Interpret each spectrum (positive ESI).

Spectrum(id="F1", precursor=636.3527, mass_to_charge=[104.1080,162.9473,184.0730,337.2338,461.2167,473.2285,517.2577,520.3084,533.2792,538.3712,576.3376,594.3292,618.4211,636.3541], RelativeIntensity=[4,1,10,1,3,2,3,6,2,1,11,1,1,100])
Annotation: No confident match or formula. Retention 171 s.

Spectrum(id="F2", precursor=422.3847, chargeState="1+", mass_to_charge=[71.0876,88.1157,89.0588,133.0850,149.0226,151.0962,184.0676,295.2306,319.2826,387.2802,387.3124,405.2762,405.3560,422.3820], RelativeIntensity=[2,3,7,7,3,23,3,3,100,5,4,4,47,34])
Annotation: Likely formula C23H48O5 ([M+NH4]+, ion C23H52NO5+). Retention 173 s.
Peak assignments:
- 151.0962 = C6H15O4+
- 319.2826 = C18H39O4+
- 405.3560 = C23H49O5+ (loss of NH3)
- 422.3820 = precursor

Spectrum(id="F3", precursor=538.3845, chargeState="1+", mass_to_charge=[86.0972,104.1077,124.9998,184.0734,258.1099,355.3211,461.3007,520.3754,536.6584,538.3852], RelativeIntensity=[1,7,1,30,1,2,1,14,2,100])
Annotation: Fragments are those of a lysophosphatidylcholine. Mass fits LPC 19:0, C27H56NO7P, as [M+H]+. Branching and the place of the chain on the backbone are not determined. Retention 173 s.
Peak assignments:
- 104.1077 = C5H14NO+
- 124.9998 = C2H6O4P+
- 184.0734 = C5H15NO4P+
- 355.3211 = C22H43O3+
- 520.3754 = C27H55NO6P+ (loss of H2O)
- 538.3852 = precursor

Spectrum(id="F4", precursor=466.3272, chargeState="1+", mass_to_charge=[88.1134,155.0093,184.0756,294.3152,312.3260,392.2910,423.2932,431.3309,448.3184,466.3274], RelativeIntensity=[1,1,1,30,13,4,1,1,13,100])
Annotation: Likely formula C23H48NO6P ([M+H]+, ion C23H49NO6P+). Retention 175 s.
Peak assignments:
- 155.0093 = C3H8O5P+
- 294.3152 = C20H40N+
- 312.3260 = C20H42NO+
- 392.2910 = C20H43NO4P+ (loss of C3H6O2)
- 448.3184 = C23H47NO5P+ (loss of H2O)
- 466.3274 = precursor

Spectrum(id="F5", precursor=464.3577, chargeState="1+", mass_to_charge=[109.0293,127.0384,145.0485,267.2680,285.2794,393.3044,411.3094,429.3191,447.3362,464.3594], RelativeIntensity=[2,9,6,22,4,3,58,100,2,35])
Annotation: Likely formula C24H46O7 ([M+NH4]+, ion C24H50NO7+). Retention 180 s.
Chance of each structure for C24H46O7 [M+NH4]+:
- CCCCCCCCCCCCCCCCCC(=O)OCC1OC(O)C(O)C(O)C1O (0.21)
- CCCCCCCCCCCCCCCCCC(=O)OC1C(O)OC(CO)C(O)C1O (0.05)
- CCCCCCCCCCCCCCCCCC(=O)OC1C(O)C(O)OC(CO)C1O (0.04)
- CCCCCCCCCCCCCCCCCC(=O)OC1C(O)C(O)C(O)C(O)C1O (0.04)
- CCCCCCCCCCCCCCCCCC(=O)OCC(O)C(O)C(O)C(O)C=O (0.03)
- none of these (0.63)
Peak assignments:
- 127.0384 = C6H7O3+
- 145.0485 = C6H9O4+
- 267.2680 = C18H35O+
- 411.3094 = C24H43O5+ (loss of 2 H2O + NH3)
- 429.3191 = C24H45O6+ (loss of H2O + NH3)
- 464.3594 = precursor

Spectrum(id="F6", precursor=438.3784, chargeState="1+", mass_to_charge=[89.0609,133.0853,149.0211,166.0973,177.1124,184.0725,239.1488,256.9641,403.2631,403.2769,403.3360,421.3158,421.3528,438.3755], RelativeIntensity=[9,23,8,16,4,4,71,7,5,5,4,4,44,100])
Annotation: Likely formula C23H48O6 ([M+NH4]+, ion C23H52NO6+). Retention 186 s.
Chance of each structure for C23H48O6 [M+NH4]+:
- 2-[2-[2-[2-(2-tridecoxyethoxy)ethoxy]ethoxy]ethoxy]ethanol, CCCCCCCCCCCCCOCCOCCOCCOCCOCCO (0.20)
- CCCCCCCCCCCC(C)OCCOCCOCCOCCOCCO (in silico) (0.08)
- CC(C)CC(C)CCCC(C)CCOCCOCCOCCOCCOCCO (0.03)
- none of these (0.69)
Peak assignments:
- 239.1488 = C10H23O6+
- 421.3528 = C23H49O6+ (loss of NH3)
- 438.3755 = precursor

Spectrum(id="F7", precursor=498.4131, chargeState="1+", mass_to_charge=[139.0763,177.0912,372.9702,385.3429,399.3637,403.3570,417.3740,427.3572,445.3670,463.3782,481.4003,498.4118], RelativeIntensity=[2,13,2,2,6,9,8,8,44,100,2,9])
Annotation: Likely formula C29H52O5 ([M+NH4]+, ion C29H56NO5+). Retention 215 s.
Peak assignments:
- 177.0912 = C11H13O2+
- 399.3637 = C28H47O+ (loss of CH9NO4)
- 403.3570 = C27H47O2+ (loss of C2H9NO3)
- 417.3740 = C28H49O2+ (loss of CH7NO3)
- 427.3572 = C29H47O2+ (loss of H9NO3)
- 445.3670 = C29H49O3+ (loss of 2 H2O + NH3)
- 463.3782 = C29H51O4+ (loss of H2O + NH3)
- 498.4118 = precursor

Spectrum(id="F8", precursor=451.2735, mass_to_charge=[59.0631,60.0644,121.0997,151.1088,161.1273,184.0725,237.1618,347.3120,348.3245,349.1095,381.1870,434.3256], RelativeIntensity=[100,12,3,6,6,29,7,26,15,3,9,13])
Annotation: No confident match or formula. Retention 222 s.

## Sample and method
Sample origin: Rattus norvegicus
This injection: genotype: low capacity runner; material: plasma; feeding state: Fast; method: reversed phase LC-QTOF; treatment: ad libitum feeding; time: 52 weeks of diet
Study: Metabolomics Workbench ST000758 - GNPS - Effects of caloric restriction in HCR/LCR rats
